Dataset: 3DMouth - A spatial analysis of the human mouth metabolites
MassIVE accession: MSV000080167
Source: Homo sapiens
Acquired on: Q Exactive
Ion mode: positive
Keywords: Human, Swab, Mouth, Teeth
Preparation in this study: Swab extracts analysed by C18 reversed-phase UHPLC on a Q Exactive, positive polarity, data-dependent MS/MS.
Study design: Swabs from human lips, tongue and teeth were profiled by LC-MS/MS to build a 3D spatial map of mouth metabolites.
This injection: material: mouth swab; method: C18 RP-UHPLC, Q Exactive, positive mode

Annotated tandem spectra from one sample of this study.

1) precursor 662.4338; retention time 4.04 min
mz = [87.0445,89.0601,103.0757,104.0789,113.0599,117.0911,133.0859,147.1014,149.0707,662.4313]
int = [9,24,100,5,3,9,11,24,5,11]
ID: Ion C30H64NO14+, likely [M+NH4]+ of C30H60O14; structure open. Likely class: Organooxygen compounds. (p = 0.98).
Possible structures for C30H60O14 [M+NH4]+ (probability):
C=CCOCCOCCOCCOCCOCCOCCOCCOCCOCCOCCOCCOCCOCCOC (30%)
COCCOCCOCCOCCOCCOCCOCCOCCOCCOCCOCCOCCOC1CCCCO1 (11%)
COCCOCCOCCOCCOCCOCCOCCOCCOCCOCCOCCOCCC(=O)OC(C)(C)C (5%)
C=COCCCOCCOCCOCCOCCOCCOCCOCCOCCOCCOCCOCCOCCOC (4%)
not listed (50%)
Peak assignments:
87.0445 = C4H7O2+
89.0601 = C4H9O2+
103.0757 = C5H11O2+
117.0911 = C6H13O2+
133.0859 = C6H13O3+
147.1014 = C7H15O3+
662.4313 = precursor

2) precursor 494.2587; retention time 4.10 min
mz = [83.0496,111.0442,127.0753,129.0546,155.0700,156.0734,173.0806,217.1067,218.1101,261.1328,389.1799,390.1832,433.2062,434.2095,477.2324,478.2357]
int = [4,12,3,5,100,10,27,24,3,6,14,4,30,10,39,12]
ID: Ion C22H40NO11+, likely [M+NH4]+ of C22H36O11; structure open. Likely class: Carboxylic acids and derivatives. (p = 0.99).
Peak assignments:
83.0496 = C5H7O+
111.0442 = C6H7O2+
129.0546 = C6H9O3+
217.1067 = C10H17O5+
261.1328 = C12H21O6+
389.1799 = C18H29O9+
433.2062 = C20H33O10+ (loss of C2H7NO)
477.2324 = C22H37O11+ (loss of NH3)

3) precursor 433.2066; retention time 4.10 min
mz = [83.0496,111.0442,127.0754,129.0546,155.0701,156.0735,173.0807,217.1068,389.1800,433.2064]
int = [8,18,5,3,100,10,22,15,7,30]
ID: Composition C20H33O10+; not identified further. Likely class: Carboxylic acids and derivatives. May be an in-source fragment. (p = 0.94).
Peak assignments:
83.0496 = C5H7O+
111.0442 = C6H7O2+
127.0754 = C7H11O2+
217.1068 = C10H17O5+
389.1800 = C18H29O9+ (loss of C2H4O)
433.2064 = precursor

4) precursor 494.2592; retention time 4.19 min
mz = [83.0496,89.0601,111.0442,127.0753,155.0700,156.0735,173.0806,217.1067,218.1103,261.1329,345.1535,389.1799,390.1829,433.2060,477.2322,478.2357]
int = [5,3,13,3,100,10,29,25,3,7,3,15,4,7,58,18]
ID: Ion C22H40NO11+, likely [M+NH4]+ of C22H36O11; structure open. Likely class: Carboxylic acids and derivatives. (p = 0.99).
Peak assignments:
83.0496 = C5H7O+
111.0442 = C6H7O2+
217.1067 = C10H17O5+
261.1329 = C12H21O6+
389.1799 = C18H29O9+
433.2060 = C20H33O10+ (loss of C2H7NO)
477.2322 = C22H37O11+ (loss of NH3)

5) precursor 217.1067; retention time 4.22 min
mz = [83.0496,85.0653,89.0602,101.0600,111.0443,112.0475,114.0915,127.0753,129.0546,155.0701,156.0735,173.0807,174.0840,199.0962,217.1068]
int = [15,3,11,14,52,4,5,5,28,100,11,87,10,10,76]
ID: Composition C10H17O5+; not identified further. May be an in-source fragment. (p = 0.99).
Peak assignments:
83.0496 = C5H7O+
89.0602 = C4H9O2+
101.0600 = C5H9O2+
111.0443 = C6H7O2+
127.0753 = C7H11O2+ (loss of C3H6O3)
129.0546 = C6H9O3+ (loss of C4H8O2)
199.0962 = C10H15O4+ (loss of H2O)
217.1068 = precursor

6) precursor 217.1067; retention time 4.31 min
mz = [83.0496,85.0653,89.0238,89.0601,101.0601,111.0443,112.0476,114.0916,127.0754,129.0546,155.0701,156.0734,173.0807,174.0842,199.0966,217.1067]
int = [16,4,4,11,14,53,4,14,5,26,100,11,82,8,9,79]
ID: Composition C10H17O5+; not identified further. May be an in-source fragment. (p = 0.99).
Peak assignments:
83.0496 = C5H7O+
89.0601 = C4H9O2+
101.0601 = C5H9O2+
111.0443 = C6H7O2+
127.0754 = C7H11O2+ (loss of C3H6O3)
129.0546 = C6H9O3+ (loss of C4H8O2)
199.0966 = C10H15O4+ (loss of H2O)
217.1067 = precursor

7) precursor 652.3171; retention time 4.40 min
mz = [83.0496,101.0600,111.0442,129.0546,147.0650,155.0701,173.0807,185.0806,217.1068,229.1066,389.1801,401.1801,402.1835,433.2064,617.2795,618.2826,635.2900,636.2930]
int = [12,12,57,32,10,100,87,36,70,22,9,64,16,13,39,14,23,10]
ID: Ion C29H50NO15+, likely [M+NH4]+ of C29H46O15; structure open. (p = 0.94).
Peak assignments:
83.0496 = C5H7O+
101.0600 = C5H9O2+
111.0442 = C6H7O2+
129.0546 = C6H9O3+
147.0650 = C6H11O4+
185.0806 = C9H13O4+
217.1068 = C10H17O5+
229.1066 = C11H17O5+
389.1801 = C18H29O9+
401.1801 = C19H29O9+
433.2064 = C20H33O10+
617.2795 = C29H45O14+ (loss of H2O + NH3)
635.2900 = C29H47O15+ (loss of NH3)

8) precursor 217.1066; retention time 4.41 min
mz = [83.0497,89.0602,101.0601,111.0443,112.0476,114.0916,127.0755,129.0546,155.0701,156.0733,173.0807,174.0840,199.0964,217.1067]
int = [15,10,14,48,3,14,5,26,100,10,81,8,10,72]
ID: Composition C10H17O5+; not identified further. (p = 0.99).
Peak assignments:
83.0497 = C5H7O+
89.0602 = C4H9O2+
101.0601 = C5H9O2+
111.0443 = C6H7O2+
127.0755 = C7H11O2+ (loss of C3H6O3)
129.0546 = C6H9O3+ (loss of C4H8O2)
199.0964 = C10H15O4+ (loss of H2O)
217.1067 = precursor

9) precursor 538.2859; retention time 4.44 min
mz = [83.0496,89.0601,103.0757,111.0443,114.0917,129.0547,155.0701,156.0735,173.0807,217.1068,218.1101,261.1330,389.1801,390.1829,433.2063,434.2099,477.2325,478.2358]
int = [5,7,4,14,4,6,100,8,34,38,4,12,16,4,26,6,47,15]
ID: Ion C24H44NO12+, likely [M+NH4]+ of C24H40O12; structure open. Likely class: Carboxylic acids and derivatives. (p = 0.90).
Peak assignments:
83.0496 = C5H7O+
89.0601 = C4H9O2+
111.0443 = C6H7O2+
129.0547 = C6H9O3+
217.1068 = C10H17O5+
261.1330 = C12H21O6+
389.1801 = C18H29O9+
433.2063 = C20H33O10+
477.2325 = C22H37O11+ (loss of C2H7NO)

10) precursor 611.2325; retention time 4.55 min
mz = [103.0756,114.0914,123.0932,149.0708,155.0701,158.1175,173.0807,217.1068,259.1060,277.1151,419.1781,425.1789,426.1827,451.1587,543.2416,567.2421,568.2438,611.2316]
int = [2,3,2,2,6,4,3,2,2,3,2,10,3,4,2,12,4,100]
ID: Level 4: C33H33F3N2O6 | [M+H]+.
Peak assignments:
103.0756 = C5H11O2+
114.0914 = C6H12NO+
158.1175 = C8H16NO2+
611.2316 = precursor

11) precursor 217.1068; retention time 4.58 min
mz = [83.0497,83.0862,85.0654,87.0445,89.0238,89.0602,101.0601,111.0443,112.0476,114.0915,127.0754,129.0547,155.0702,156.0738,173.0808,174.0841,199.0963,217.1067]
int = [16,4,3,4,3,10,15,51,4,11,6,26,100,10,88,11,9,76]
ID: Composition C10H17O5+; not identified further. May be an in-source fragment. (p = 0.99).
Peak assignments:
83.0497 = C5H7O+
89.0602 = C4H9O2+
101.0601 = C5H9O2+
111.0443 = C6H7O2+
127.0754 = C7H11O2+ (loss of C3H6O3)
129.0547 = C6H9O3+ (loss of C4H8O2)
199.0963 = C10H15O4+ (loss of H2O)
217.1067 = precursor

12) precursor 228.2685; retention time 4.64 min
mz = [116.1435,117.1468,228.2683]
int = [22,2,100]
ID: Composition C15H34N+; not identified further. Likely class: Organonitrogen compounds. (p = 1.00).
Peak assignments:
116.1435 = C7H18N+
228.2683 = precursor
